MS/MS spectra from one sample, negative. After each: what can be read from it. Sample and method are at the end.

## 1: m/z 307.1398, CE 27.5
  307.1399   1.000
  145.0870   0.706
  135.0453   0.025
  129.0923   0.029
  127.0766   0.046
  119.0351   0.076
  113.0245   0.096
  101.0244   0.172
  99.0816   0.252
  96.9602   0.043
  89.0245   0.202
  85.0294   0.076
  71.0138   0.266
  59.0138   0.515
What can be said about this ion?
C13H23O8-; most likely C13H24O8 as [M-H]-. No structure assigned. (p = 0.99).
Assigned peaks: 307.1399: precursor; 145.0870: C7H13O3-; 129.0923: C7H13O2-; 127.0766: C7H11O2-; 119.0351: C4H7O4-; 113.0245: C5H5O3-; 101.0244: C4H5O3-; 99.0816: C6H11O-; 89.0245: C3H5O3-; 85.0294: C4H5O2-; 71.0138: C3H3O2-; 59.0138: C2H3O2-

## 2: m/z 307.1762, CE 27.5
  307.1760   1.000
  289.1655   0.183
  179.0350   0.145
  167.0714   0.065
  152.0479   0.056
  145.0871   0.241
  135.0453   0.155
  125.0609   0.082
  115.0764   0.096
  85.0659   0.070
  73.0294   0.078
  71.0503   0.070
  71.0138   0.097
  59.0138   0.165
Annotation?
C14H27O7-; most likely C14H28O7 as [M-H]-. No structure assigned. (p = 0.97).
Assigned peaks: 307.1760: precursor; 167.0714: C9H11O3-; 152.0479: C8H8O3-•; 145.0871: C7H13O3-; 135.0453: C8H7O2-; 125.0609: C7H9O2-; 115.0764: C6H11O2-; 85.0659: C5H9O-; 73.0294: C3H5O2-; 71.0503: C4H7O-; 71.0138: C3H3O2-; 59.0138: C2H3O2-

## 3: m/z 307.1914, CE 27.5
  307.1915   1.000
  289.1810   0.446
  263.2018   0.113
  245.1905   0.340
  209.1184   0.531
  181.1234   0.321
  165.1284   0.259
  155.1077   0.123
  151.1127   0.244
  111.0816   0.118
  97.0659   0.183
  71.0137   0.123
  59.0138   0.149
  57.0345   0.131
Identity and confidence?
Ion formula C18H27O4-; adduct and structure open. (p = 1.00).
Assigned peaks: 307.1915: precursor; 289.1810: C18H25O3-; 263.2018: C17H27O2-; 209.1184: C12H17O3-; 181.1234: C11H17O2-; 165.1284: C11H17O-; 155.1077: C9H15O2-; 151.1127: C10H15O-; 111.0816: C7H11O-; 97.0659: C6H9O-; 71.0137: C3H3O2-; 59.0138: C2H3O2-; 57.0345: C3H5O-

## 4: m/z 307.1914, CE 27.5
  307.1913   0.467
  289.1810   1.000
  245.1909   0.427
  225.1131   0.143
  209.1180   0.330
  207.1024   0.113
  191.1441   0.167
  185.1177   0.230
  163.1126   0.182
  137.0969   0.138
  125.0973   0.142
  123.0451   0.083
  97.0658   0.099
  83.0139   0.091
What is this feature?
Ion formula C18H27O4-; adduct and structure open. (p = 1.00).
Assigned peaks: 307.1913: precursor; 289.1810: C18H25O3-; 245.1909: C17H25O-; 225.1131: C12H17O4-; 209.1180: C12H17O3-; 207.1024: C12H15O3-; 191.1441: C13H19O-; 163.1126: C11H15O-; 137.0969: C9H13O-; 125.0973: C8H13O-; 123.0451: C7H7O2-; 97.0658: C6H9O-; 83.0139: C4H3O2-

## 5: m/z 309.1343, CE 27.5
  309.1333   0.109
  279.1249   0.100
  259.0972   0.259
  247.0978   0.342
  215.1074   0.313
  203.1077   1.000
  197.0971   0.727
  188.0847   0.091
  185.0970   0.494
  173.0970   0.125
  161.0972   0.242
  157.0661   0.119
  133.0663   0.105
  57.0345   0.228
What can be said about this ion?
C16H21O6-; most likely C16H22O6 as [M-H]-. No structure assigned. (p = 1.00).
Assigned peaks: 309.1333: precursor; 279.1249: C15H19O5-; 247.0978: C14H15O4-; 203.1077: C13H15O2-; 197.0971: C14H13O-; 185.0970: C13H13O-; 173.0970: C12H13O-; 161.0972: C11H13O-; 157.0661: C11H9O-; 133.0663: C9H9O-; 57.0345: C3H5O-

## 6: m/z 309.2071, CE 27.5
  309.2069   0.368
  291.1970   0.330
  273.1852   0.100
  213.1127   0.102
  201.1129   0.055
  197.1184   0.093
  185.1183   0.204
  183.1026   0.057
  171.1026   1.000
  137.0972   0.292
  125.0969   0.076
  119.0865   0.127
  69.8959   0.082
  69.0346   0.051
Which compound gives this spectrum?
Ion formula C18H29O4-; adduct and structure open. Class: Fatty Acyls. (p = 1.00).
Assigned peaks: 309.2069: precursor; 291.1970: C18H27O3-; 201.1129: C10H17O4-; 197.1184: C11H17O3-; 185.1183: C10H17O3-; 183.1026: C10H15O3-; 171.1026: C9H15O3-; 137.0972: C9H13O-; 125.0969: C8H13O-; 119.0865: C9H11-; 69.0346: C4H5O-

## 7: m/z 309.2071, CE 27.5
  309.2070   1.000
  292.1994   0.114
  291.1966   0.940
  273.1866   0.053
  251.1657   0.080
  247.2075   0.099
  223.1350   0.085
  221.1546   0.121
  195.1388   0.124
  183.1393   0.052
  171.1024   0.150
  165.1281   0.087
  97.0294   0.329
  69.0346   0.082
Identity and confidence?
Ion formula C18H29O4-; adduct and structure open. (p = 1.00).
Assigned peaks: 309.2070: precursor; 291.1966: C18H27O3-; 273.1866: C18H25O2-; 251.1657: C15H23O3-; 247.2075: C17H27O-; 223.1350: C13H19O3-; 221.1546: C14H21O2-; 195.1388: C12H19O2-; 183.1393: C11H19O2-; 171.1024: C9H15O3-; 165.1281: C11H17O-; 97.0294: C5H5O2-; 69.0346: C4H5O-

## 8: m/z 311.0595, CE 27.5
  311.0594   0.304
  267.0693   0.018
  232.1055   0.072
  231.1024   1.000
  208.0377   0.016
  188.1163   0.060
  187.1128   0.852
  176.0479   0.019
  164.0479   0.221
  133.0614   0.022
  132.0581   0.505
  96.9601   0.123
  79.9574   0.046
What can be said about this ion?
C14H15O6S-; most likely C14H16O6S as [M-H]-. No structure assigned. (p = 1.00).
Assigned peaks: 311.0594: precursor; 231.1024: C14H15O3-; 187.1128: C13H15O-; 164.0479: C9H8O3-•; 132.0581: C9H8O-•; 96.9601: HO4S-
Candidates for C14H16O6S [M-H]-, with the chance of each: Petasiformin A, CC(C)=CCc1cc(C=CC(=O)O)ccc1OS(=O)(=O)O: 48%; other: 52%

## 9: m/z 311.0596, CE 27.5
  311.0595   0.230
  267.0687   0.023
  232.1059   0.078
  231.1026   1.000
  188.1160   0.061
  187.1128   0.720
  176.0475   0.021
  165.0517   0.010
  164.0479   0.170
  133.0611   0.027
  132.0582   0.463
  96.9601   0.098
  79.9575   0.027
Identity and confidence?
C14H15O6S-; most likely C14H16O6S as [M-H]-. No structure assigned. (p = 1.00).
Assigned peaks: 311.0595: precursor; 231.1026: C14H15O3-; 187.1128: C13H15O-; 164.0479: C9H8O3-•; 132.0582: C9H8O-•; 96.9601: HO4S-
Candidates for C14H16O6S [M-H]-, with the chance of each: Petasiformin A, CC(C)=CCc1cc(C=CC(=O)O)ccc1OS(=O)(=O)O: 48%; other: 52%

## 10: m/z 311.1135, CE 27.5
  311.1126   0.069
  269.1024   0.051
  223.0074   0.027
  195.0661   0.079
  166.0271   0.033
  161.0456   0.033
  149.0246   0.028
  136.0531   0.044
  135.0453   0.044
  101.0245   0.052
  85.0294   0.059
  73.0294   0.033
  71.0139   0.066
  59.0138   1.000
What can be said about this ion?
C15H19O7-; most likely C15H20O7 as [M-H]-. No structure assigned. (p = 0.96).
Assigned peaks: 311.1126: precursor; 195.0661: C10H11O4-; 135.0453: C8H7O2-; 101.0245: C4H5O3-; 85.0294: C4H5O2-; 71.0139: C3H3O2-; 59.0138: C2H3O2-
Candidates for C15H20O7 [M-H]-, with the chance of each: CC(=O)OCC1OC(OCc2ccccc2)C(O)C(O)C1O: 20%; other: 80%

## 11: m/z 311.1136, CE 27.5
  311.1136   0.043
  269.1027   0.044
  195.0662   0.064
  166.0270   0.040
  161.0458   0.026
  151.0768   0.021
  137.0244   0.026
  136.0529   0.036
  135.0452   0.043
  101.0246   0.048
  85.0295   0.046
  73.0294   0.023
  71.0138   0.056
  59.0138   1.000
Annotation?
C15H19O7-; most likely C15H20O7 as [M-H]-. No structure assigned. (p = 0.97).
Assigned peaks: 311.1136: precursor; 195.0662: C10H11O4-; 135.0452: C8H7O2-; 101.0246: C4H5O3-; 85.0295: C4H5O2-; 71.0138: C3H3O2-; 59.0138: C2H3O2-
Candidates for C15H20O7 [M-H]-, with the chance of each: CC(=O)OCC1OC(OCc2ccccc2)C(O)C(O)C1O: 20%; other: 80%

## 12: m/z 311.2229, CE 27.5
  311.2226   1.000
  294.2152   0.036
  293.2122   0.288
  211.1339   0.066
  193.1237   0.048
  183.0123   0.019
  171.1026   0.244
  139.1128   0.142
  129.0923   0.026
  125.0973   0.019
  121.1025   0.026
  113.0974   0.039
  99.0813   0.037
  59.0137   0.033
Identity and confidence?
Ion formula C18H31O4-; adduct and structure open. (p = 1.00).
Assigned peaks: 311.2226: precursor; 293.2122: C18H29O3-; 211.1339: C12H19O3-; 193.1237: C12H17O2-; 171.1026: C9H15O3-; 139.1128: C9H15O-; 129.0923: C7H13O2-; 125.0973: C8H13O-; 121.1025: C9H13-; 113.0974: C7H13O-; 99.0813: C6H11O-; 59.0137: C2H3O2-

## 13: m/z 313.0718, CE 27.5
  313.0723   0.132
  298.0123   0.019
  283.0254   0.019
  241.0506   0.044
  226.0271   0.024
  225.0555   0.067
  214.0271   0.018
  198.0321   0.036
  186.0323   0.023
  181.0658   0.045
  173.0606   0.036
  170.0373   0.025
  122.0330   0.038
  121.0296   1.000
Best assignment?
C17H13O6-; most likely C17H14O6 as [M-H]-. No structure assigned. (p = 0.96).
Assigned peaks: 313.0723: precursor; 241.0506: C14H9O4-; 225.0555: C14H9O3-; 181.0658: C13H9O-; 121.0296: C7H5O2-

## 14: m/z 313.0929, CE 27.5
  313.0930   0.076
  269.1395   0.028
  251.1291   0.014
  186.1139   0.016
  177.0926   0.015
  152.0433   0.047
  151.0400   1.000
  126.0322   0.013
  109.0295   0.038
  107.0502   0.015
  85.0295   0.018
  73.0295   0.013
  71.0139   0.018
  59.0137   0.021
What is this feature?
C14H17O8-; most likely C14H18O8 as [M-H]-. No structure assigned. (p = 0.99).
Assigned peaks: 313.0930: precursor; 151.0400: C8H7O3-

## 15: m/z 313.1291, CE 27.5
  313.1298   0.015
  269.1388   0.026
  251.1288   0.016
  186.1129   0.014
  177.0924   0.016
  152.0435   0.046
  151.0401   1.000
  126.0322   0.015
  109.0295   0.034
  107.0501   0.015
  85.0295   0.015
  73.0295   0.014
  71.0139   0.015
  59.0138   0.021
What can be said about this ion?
Best ion formula, uncertain: C15H21O7-. (p = 0.82).
Assigned peaks: 313.1298: precursor; 151.0401: C8H7O3-

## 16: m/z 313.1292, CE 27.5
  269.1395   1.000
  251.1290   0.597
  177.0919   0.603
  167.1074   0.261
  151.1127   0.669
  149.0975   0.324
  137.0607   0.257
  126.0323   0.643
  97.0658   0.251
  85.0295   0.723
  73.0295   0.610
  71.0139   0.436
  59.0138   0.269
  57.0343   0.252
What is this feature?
C15H21O7-; most likely C15H22O7 as [M-H]-. No structure assigned. (p = 0.99).
Assigned peaks: 269.1395: C14H21O5-; 251.1290: C14H19O4-; 177.0919: C11H13O2-; 167.1074: C10H15O2-; 151.1127: C10H15O-; 149.0975: C10H13O-; 137.0607: C8H9O2-; 126.0323: C6H6O3-•; 97.0658: C6H9O-; 85.0295: C4H5O2-; 73.0295: C3H5O2-; 71.0139: C3H3O2-; 59.0138: C2H3O2-; 57.0343: C3H5O-

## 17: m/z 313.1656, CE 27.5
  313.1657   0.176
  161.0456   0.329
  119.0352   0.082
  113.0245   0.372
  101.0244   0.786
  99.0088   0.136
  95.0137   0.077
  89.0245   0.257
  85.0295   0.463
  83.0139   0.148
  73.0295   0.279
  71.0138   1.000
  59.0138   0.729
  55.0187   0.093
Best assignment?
C16H25O6-; most likely C16H26O6 as [M-H]-. No structure assigned. (p = 0.98).
Assigned peaks: 313.1657: precursor; 161.0456: C6H9O5-; 119.0352: C4H7O4-; 113.0245: C5H5O3-; 101.0244: C4H5O3-; 99.0088: C4H3O3-; 95.0137: C5H3O2-; 89.0245: C3H5O3-; 85.0295: C4H5O2-; 83.0139: C4H3O2-; 73.0295: C3H5O2-; 71.0138: C3H3O2-; 59.0138: C2H3O2-; 55.0187: C3H3O-

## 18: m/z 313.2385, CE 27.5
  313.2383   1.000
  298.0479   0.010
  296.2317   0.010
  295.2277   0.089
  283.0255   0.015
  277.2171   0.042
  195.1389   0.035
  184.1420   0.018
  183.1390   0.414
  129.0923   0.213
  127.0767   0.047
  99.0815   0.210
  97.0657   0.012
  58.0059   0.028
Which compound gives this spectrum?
FA 18:1;O2, C18H34O4, [M-H]- (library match).
Assigned peaks: 313.2383: precursor; 195.1389: C12H19O2-; 183.1390: C11H19O2-; 129.0923: C7H13O2-; 127.0767: C7H11O2-; 99.0815: C6H11O-

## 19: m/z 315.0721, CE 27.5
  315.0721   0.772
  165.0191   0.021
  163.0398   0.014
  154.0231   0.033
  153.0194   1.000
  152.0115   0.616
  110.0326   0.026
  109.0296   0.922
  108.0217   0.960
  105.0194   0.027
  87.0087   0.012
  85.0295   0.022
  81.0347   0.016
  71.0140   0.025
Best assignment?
C13H15O9-; most likely C13H16O9 as [M-H]-. No structure assigned. (p = 0.99).
Assigned peaks: 315.0721: precursor; 153.0194: C7H5O4-; 152.0115: C7H4O4-•; 109.0296: C6H5O2-; 108.0217: C6H4O2-•
Candidates for C13H16O9 [M-H]-, with the chance of each: gentisic acid 5-O-beta-glucoside, O=C(O)c1cc(OC2OC(CO)C(O)C(O)C2O)ccc1O: 15%; Protocatechuic acid 4-O-beta-glucoside, O=C(O)c1ccc(OC2OC(CO)C(O)C(O)C2O)c(O)c1: 4%; 2,3-dihydroxybenzoic acid 3-O-glucoside, O=C(O)c1cccc(OC2OC(CO)C(O)C(O)C2O)c1O: 3%; 2,5-dihydroxybenzoic acid 2-O-glucoside, O=C(O)c1cc(O)ccc1OC1OC(CO)C(O)C(O)C1O: 3%; other: 75%

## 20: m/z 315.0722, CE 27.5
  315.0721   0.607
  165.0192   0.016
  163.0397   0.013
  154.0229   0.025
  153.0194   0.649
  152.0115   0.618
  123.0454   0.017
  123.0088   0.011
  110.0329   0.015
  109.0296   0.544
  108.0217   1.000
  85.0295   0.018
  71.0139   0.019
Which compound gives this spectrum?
C13H15O9-; most likely C13H16O9 as [M-H]-. No structure assigned. Class: Organooxygen compounds. (p = 1.00).
Assigned peaks: 315.0721: precursor; 153.0194: C7H5O4-; 152.0115: C7H4O4-•; 109.0296: C6H5O2-; 108.0217: C6H4O2-•
Candidates for C13H16O9 [M-H]-, with the chance of each: gentisic acid 5-O-beta-glucoside, O=C(O)c1cc(OC2OC(CO)C(O)C(O)C2O)ccc1O: 15%; Protocatechuic acid 4-O-beta-glucoside, O=C(O)c1ccc(OC2OC(CO)C(O)C(O)C2O)c(O)c1: 4%; 2,3-dihydroxybenzoic acid 3-O-glucoside, O=C(O)c1cccc(OC2OC(CO)C(O)C(O)C2O)c1O: 3%; 2,5-dihydroxybenzoic acid 2-O-glucoside, O=C(O)c1cc(O)ccc1OC1OC(CO)C(O)C(O)C1O: 3%; other: 75%

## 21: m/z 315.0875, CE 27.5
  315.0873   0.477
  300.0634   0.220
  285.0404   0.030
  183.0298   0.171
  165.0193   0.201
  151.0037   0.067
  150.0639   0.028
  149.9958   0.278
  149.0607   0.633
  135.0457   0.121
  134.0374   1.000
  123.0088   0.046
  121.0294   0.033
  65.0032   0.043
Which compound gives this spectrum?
Ion formula C17H15O6-; adduct and structure open. (p = 1.00).
Assigned peaks: 315.0873: precursor; 183.0298: C8H7O5-; 165.0193: C8H5O4-; 149.0607: C9H9O2-; 135.0457: C8H7O2-; 134.0374: C8H6O2-•; 65.0032: C4HO-

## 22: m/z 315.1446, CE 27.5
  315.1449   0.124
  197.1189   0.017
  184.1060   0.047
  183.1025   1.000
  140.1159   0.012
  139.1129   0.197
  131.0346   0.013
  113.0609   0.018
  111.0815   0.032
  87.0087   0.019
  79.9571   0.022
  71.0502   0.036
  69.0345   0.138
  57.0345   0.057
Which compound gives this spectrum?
Ion formula C15H23O7-; adduct and structure open. (p = 0.92).
Assigned peaks: 315.1449: precursor; 183.1025: C10H15O3-; 139.1129: C9H15O-; 69.0345: C4H5O-; 57.0345: C3H5O-

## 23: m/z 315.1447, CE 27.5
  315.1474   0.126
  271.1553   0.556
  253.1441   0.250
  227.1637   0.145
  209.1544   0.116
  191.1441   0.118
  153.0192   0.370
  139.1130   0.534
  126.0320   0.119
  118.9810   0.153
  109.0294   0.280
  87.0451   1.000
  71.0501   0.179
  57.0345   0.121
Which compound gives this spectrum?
Ion formula C15H23O7-; adduct and structure open. (p = 0.99).
Assigned peaks: 315.1474: precursor; 271.1553: C14H23O5-; 209.1544: C13H21O2-; 191.1441: C13H19O-; 153.0192: C7H5O4-; 139.1130: C9H15O-; 126.0320: C6H6O3-•; 109.0294: C6H5O2-; 87.0451: C4H7O2-; 71.0501: C4H7O-; 57.0345: C3H5O-

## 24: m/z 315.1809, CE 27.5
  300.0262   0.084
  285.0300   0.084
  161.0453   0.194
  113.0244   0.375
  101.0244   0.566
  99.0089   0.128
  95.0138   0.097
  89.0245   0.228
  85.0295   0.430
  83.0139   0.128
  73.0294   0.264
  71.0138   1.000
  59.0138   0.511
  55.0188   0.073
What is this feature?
C16H27O6-; most likely C16H28O6 as [M-H]-. No structure assigned. (p = 0.98).
Assigned peaks: 161.0453: C6H9O5-; 113.0244: C5H5O3-; 101.0244: C4H5O3-; 99.0089: C4H3O3-; 95.0138: C5H3O2-; 89.0245: C3H5O3-; 85.0295: C4H5O2-; 83.0139: C4H3O2-; 73.0294: C3H5O2-; 71.0138: C3H3O2-; 59.0138: C2H3O2-; 55.0188: C3H3O-
Candidates for C16H28O6 [M-H]-, with the chance of each: CC1=CCC(C(C)(C)OC2OC(CO)C(O)C(O)C2O)CC1: 5%; CC1(C)C2CCC1(C)C(OC1OC(CO)C(O)C(O)C1O)C2: 4%; Perilloside C, C=C(C)C1CCC(COC2OC(CO)C(O)C(O)C2O)CC1: 4%; Geranyl beta-D-glucopyranoside, CC(C)=CCCC(C)=CCOC1OC(CO)C(O)C(O)C1O: 4%; other: 83%

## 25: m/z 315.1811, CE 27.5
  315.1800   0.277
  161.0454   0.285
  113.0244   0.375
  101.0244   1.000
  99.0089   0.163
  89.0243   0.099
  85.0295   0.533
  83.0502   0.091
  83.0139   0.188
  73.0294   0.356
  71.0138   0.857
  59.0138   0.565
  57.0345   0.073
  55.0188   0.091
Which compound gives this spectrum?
C16H27O6-; most likely C16H28O6 as [M-H]-. No structure assigned. Class: Prenol lipids. (p = 0.98).
Assigned peaks: 315.1800: precursor; 161.0454: C6H9O5-; 113.0244: C5H5O3-; 101.0244: C4H5O3-; 99.0089: C4H3O3-; 89.0243: C3H5O3-; 85.0295: C4H5O2-; 83.0502: C5H7O-; 83.0139: C4H3O2-; 73.0294: C3H5O2-; 71.0138: C3H3O2-; 59.0138: C2H3O2-; 57.0345: C3H5O-; 55.0188: C3H3O-
Candidates for C16H28O6 [M-H]-, with the chance of each: CC1=CCC(C(C)(C)OC2OC(CO)C(O)C(O)C2O)CC1: 5%; CC1(C)C2CCC1(C)C(OC1OC(CO)C(O)C(O)C1O)C2: 4%; Perilloside C, C=C(C)C1CCC(COC2OC(CO)C(O)C(O)C2O)CC1: 4%; Geranyl beta-D-glucopyranoside, CC(C)=CCCC(C)=CCOC1OC(CO)C(O)C(O)C1O: 4%; other: 83%

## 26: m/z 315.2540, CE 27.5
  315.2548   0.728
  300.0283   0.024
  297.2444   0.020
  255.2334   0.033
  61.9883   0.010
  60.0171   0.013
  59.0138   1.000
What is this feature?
C18H35O4-; most likely C18H36O4 as [M-H]-. No structure assigned. (p = 0.81).
Assigned peaks: 315.2548: precursor; 59.0138: C2H3O2-
Candidates for C18H36O4 [M-H]-, with the chance of each: 3,17-dihydroxyoctadecanoic acid, CC(O)CCCCCCCCCCCCCC(O)CC(=O)O: 17%; CCCCCCCCCCCCC(O)CCC(O)CC(=O)O (in silico): 11%; 3,18-dihydroxyoctadecanoate, O=C(O)CC(O)CCCCCCCCCCCCCCCO: 5%; 3,9-dihydroxyoctadecanoic acid, CCCCCCCCCC(O)CCCCCC(O)CC(=O)O: 4%; other: 63%

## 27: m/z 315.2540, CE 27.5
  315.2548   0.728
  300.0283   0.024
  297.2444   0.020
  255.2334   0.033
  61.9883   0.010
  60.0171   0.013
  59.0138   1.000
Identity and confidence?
C18H35O4-; most likely C18H36O4 as [M-H]-. No structure assigned. Class: Fatty Acyls. (p = 0.81).
Assigned peaks: 315.2548: precursor; 59.0138: C2H3O2-
Candidates for C18H36O4 [M-H]-, with the chance of each: 3,17-dihydroxyoctadecanoic acid, CC(O)CCCCCCCCCCCCCC(O)CC(=O)O: 17%; CCCCCCCCCCCCC(O)CCC(O)CC(=O)O (in silico): 11%; 3,18-dihydroxyoctadecanoate, O=C(O)CC(O)CCCCCCCCCCCCCCCO: 5%; 3,9-dihydroxyoctadecanoic acid, CCCCCCCCCC(O)CCCCCC(O)CC(=O)O: 4%; other: 63%

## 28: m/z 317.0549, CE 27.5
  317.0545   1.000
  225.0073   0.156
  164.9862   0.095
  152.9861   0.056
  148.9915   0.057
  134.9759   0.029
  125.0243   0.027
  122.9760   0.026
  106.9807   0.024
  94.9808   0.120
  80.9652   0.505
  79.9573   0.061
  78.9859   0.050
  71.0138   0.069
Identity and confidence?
C9H17O10S-; most likely C9H18O10S as [M-H]-. No structure assigned. (p = 0.96).
Assigned peaks: 317.0545: precursor; 225.0073: C6H9O7S-; 164.9862: C4H5O5S-; 152.9861: C3H5O5S-; 148.9915: C4H5O4S-; 134.9759: C3H3O4S-; 125.0243: C6H5O3-; 122.9760: C2H3O4S-; 106.9807: C2H3O3S-; 94.9808: CH3O3S-; 80.9652: HO3S-; 78.9859: CH3O2S-; 71.0138: C3H3O2-
Candidates for C9H18O10S [M-H]-, with the chance of each: O=S(=O)(O)CC1OC(OCC(O)CO)C(O)C(O)C1O: 44%; O=S(=O)(O)CC1OC(OC(CO)CO)C(O)C(O)C1O: 19%; other: 37%

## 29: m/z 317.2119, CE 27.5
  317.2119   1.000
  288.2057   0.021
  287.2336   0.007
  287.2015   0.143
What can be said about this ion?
Ion formula C20H29O3-; adduct and structure open. (p = 0.99).
Assigned peaks: 317.2119: precursor; 287.2015: C19H27O2-

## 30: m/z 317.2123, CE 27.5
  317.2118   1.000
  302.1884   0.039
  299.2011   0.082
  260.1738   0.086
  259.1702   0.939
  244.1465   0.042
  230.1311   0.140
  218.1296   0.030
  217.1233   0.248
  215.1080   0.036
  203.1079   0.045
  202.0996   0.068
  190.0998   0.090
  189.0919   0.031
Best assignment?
Ion formula C20H29O3-; adduct and structure open. (p = 1.00).
Assigned peaks: 317.2118: precursor; 259.1702: C17H23O2-; 230.1311: C15H18O2-•; 217.1233: C14H17O2-; 203.1079: C13H15O2-

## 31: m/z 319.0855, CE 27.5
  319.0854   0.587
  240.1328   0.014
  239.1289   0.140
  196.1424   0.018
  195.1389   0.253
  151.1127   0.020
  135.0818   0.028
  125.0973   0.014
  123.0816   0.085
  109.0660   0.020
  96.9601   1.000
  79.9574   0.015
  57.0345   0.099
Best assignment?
C13H19O7S-; most likely C13H20O7S as [M-H]-. No structure assigned. (p = 0.99).
Assigned peaks: 319.0854: precursor; 239.1289: C13H19O4-; 195.1389: C12H19O2-; 123.0816: C8H11O-; 96.9601: HO4S-; 57.0345: C3H5O-

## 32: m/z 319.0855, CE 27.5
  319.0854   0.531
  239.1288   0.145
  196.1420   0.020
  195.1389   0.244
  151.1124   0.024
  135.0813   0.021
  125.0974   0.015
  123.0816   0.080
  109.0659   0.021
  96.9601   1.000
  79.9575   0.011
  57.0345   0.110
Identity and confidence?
C13H19O7S-; most likely C13H20O7S as [M-H]-. No structure assigned. (p = 0.99).
Assigned peaks: 319.0854: precursor; 239.1288: C13H19O4-; 195.1389: C12H19O2-; 123.0816: C8H11O-; 96.9601: HO4S-; 57.0345: C3H5O-

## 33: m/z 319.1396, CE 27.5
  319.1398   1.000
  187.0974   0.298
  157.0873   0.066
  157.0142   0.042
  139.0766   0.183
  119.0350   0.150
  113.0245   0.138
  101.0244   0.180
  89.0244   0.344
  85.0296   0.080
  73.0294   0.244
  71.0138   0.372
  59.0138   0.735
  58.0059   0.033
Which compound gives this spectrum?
Level 3: related to the [M-H]- ion of 2-methylidene-4-[(2R,3R,4S,5S,6R)-3,4,5-trihydroxy-6-(hydroxymethyl)oxan-2-yl]oxybutanoic acid, C=C(CCOC1OC(CO)C(O)C(O)C1O)C(=O)O, with +C3H6 (+42.0470 Da). So [M-H]- of C14H24O8. The link is tentative.
Assigned peaks: 319.1398: precursor; 157.0873: C8H13O3-; 139.0766: C8H11O2-; 119.0350: C4H7O4-; 113.0245: C5H5O3-; 101.0244: C4H5O3-; 89.0244: C3H5O3-; 85.0296: C4H5O2-; 73.0294: C3H5O2-; 71.0138: C3H3O2-; 59.0138: C2H3O2-

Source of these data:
Study organism: Helianthus annuus
Instrument: Q Exactive
Study: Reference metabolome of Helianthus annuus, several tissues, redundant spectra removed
